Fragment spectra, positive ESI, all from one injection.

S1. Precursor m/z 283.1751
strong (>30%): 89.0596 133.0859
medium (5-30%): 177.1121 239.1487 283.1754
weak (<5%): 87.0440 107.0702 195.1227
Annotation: [M+H]+ of Hexaethylene glycol (C12H26O7); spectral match. OCCOCCOCCOCCOCCOCCO. Class: Organic oxygen compounds / Organooxygen compounds. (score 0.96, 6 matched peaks). It comes off at 1.0 min.
Fragment ions: 87.0440 C4H7O2+ | 89.0596 C4H9O2+ | 133.0859 C6H13O3+ | 177.1121 C8H17O4+ | 195.1227 C8H19O5+ (loss of C4H8O2) | 239.1487 C10H23O6+ (loss of C2H4O) | 283.1754 C12H27O7+ (precursor)

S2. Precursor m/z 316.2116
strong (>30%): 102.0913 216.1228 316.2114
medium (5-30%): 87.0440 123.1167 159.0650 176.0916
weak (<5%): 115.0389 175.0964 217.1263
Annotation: C16H30NO5+; most likely C16H29NO5 as [M+H]+. No structure assigned. It comes off at 1.4 min.
Fragment ions: 87.0440 C4H7O2+ | 102.0913 C5H12NO+ | 115.0389 C5H7O3+ | 123.1167 C9H15+ | 159.0650 C7H11O4+ | 175.0964 C8H15O4+ | 176.0916 C7H14NO4+ | 216.1228 C10H18NO4+ | 316.2114 C16H30NO5+ (precursor)
Ranked candidates for C16H29NO5 [M+H]+: 49% COC(=O)CCC(=O)OCCN1C(C)(C)CC(O)CC1(C)C | 6% C=C(CC(=O)OC)OOCCN1C(C)(C)CC(O)CC1(C)C | 3% COC(=O)CCC(=O)OCCN1C(C)(C)CCC(O)C1(C)C | 42% not listed

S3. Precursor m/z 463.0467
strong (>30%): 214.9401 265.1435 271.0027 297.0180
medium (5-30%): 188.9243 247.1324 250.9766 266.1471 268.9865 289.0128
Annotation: No confident match or formula. It comes off at 1.4 min.

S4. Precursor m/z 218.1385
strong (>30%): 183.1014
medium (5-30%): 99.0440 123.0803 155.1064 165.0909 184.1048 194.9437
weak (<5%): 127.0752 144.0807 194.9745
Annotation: Ion formula C10H20NO4+; adduct and structure open. It comes off at 1.4 min.
Fragment ions: 99.0440 C5H7O2+ | 123.0803 C8H11O+ (loss of C2H9NO3) | 127.0752 C7H11O2+ (loss of C3H9NO2) | 155.1064 C9H15O2+ (loss of CH5NO2) | 165.0909 C10H13O2+ (loss of 2 H2O + NH3) | 183.1014 C10H15O3+ (loss of H2O + NH3)

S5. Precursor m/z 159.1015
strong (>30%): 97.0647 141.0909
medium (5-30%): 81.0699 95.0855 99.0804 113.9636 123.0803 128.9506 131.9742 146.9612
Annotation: C8H15O3+; most likely C8H14O3 as [M+H]+. No structure assigned. It comes off at 1.0 min.
Fragment ions: 81.0699 C6H9+ (loss of C2H6O3) | 95.0855 C7H11+ (loss of CH2O2 + H2O) | 97.0647 C6H9O+ (loss of C2H6O2) | 99.0804 C6H11O+ (loss of C2H4O2) | 123.0803 C8H11O+ (loss of 2 H2O) | 141.0909 C8H13O2+ (loss of H2O)

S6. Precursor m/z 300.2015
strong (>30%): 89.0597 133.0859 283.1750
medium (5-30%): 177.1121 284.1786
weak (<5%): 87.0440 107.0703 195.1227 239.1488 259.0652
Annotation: Hexaethylene glycol, OCCOCCOCCOCCOCCOCCO; C12H26O7, [M+NH4]+. No standard was run. Class: Organooxygen compounds. It comes off at 1.1 min.
Fragment ions: 87.0440 C4H7O2+ | 89.0597 C4H9O2+ | 133.0859 C6H13O3+ | 195.1227 C8H19O5+ | 283.1750 C12H27O7+ (loss of NH3)
Ranked candidates for C12H26O7 [M+NH4]+: 94% Hexaethylene glycol, OCCOCCOCCOCCOCCOCCO | 6% not listed

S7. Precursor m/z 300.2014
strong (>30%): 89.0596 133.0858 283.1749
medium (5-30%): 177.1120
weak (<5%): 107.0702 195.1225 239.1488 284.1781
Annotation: Hexaethylene glycol, OCCOCCOCCOCCOCCOCCO; C12H26O7, [M+NH4]+. No standard was run. Class: Organooxygen compounds. It comes off at 1.4 min.
Fragment ions: 89.0596 C4H9O2+ | 133.0858 C6H13O3+ | 195.1225 C8H19O5+ | 283.1749 C12H27O7+ (loss of NH3)
Ranked candidates for C12H26O7 [M+NH4]+: 94% Hexaethylene glycol, OCCOCCOCCOCCOCCOCCO | 6% not listed

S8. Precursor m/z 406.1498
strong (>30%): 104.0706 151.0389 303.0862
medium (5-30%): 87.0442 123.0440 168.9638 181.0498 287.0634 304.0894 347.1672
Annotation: C20H24NO8+; most likely C20H23NO8 as [M+H]+. No structure assigned. Class: Flavonoids. It comes off at 1.3 min.
Fragment ions: 87.0442 C4H7O2+ | 104.0706 C4H10NO2+ | 123.0440 C7H7O2+ | 151.0389 C8H7O3+ | 181.0498 C9H9O4+ | 303.0862 C16H15O6+
Ranked candidates for C20H23NO8 [M+H]+: 20% O=C(O)CCCNCc1c(O)cc(O)c2c1OC(c1ccc(O)c(O)c1)C(O)C2 (in silico) | 80% not listed

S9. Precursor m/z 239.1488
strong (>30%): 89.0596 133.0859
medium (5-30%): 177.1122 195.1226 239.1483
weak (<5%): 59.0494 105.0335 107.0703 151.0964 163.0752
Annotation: Ion formula C10H23O6+; adduct and structure open. Class: Organooxygen compounds. Possibly formed in the source. It comes off at 1.0 min.
Fragment ions: 89.0596 C4H9O2+ | 133.0859 C6H13O3+ | 177.1122 C8H17O4+ (loss of C2H6O2) | 195.1226 C8H19O5+ (loss of C2H4O) | 239.1483 C10H23O6+ (precursor)

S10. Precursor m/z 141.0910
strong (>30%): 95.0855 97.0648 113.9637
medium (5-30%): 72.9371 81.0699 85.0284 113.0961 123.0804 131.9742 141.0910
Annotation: Ion formula C8H13O2+; adduct and structure open. It comes off at 1.1 min.
Fragment ions: 81.0699 C6H9+ (loss of C2H4O2) | 85.0284 C4H5O2+ (loss of C4H8) | 95.0855 C7H11+ (loss of CH2O2) | 97.0648 C6H9O+ (loss of C2H4O) | 113.0961 C7H13O+ (loss of CO) | 123.0804 C8H11O+ (loss of H2O) | 141.0910 C8H13O2+ (precursor)
Ranked candidates: 16% 3-(oxan-2-yl)propanoic acid, O=C(O)CCC1CCCCO1 as [M+H-H2O]+ | 10% Dimedone, CC1(C)CC(=O)CC(=O)C1 as [M+H]+ | 6% 5-(1-hydroxy-2-methylpropyl)oxolan-2-one, CC(C)C(O)C1CCC(=O)O1 as [M+H-H2O]+ | 68% not listed

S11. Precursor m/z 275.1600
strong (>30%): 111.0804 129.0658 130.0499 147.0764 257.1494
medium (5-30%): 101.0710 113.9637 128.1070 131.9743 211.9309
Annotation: C12H23N2O5+; most likely C12H22N2O5 as [M+H]+. No structure assigned. Class: Carboxylic acids and derivatives. It comes off at 1.3 min.
Fragment ions: 101.0710 C4H9N2O+ | 111.0804 C7H11O+ | 128.1070 C7H14NO+ | 129.0658 C5H9N2O2+ | 130.0499 C5H8NO3+ | 147.0764 C5H11N2O3+ | 257.1494 C12H21N2O4+ (loss of H2O)
Ranked candidates for C12H22N2O5 [M+H]+: 10% N(2)-(3-hydroxy-3-methylhexanoyl)-glutamine, CCCC(C)(O)CC(=O)NC(CCC(N)=O)C(=O)O | 3% 5-amino-2-(3-hydroxyheptanoylamino)-5-oxopentanoic acid, CCCCC(O)CC(=O)NC(CCC(N)=O)C(=O)O (in silico) | 87% not listed

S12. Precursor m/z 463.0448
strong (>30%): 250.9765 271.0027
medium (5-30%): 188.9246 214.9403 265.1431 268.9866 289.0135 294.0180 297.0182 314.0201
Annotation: Unassigned. It comes off at 1.3 min.

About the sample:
Source given for the study: built environment
Mass spectrometer: Q Exactive
Study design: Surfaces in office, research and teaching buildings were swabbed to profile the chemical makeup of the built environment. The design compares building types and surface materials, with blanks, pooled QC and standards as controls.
Run details: setting: teaching building; extract: 50% ethanol; material: metal surface swab; surface location: floor_addIfOfficeOrLab; method: C18 positive ESI Q Exactive Plus
Data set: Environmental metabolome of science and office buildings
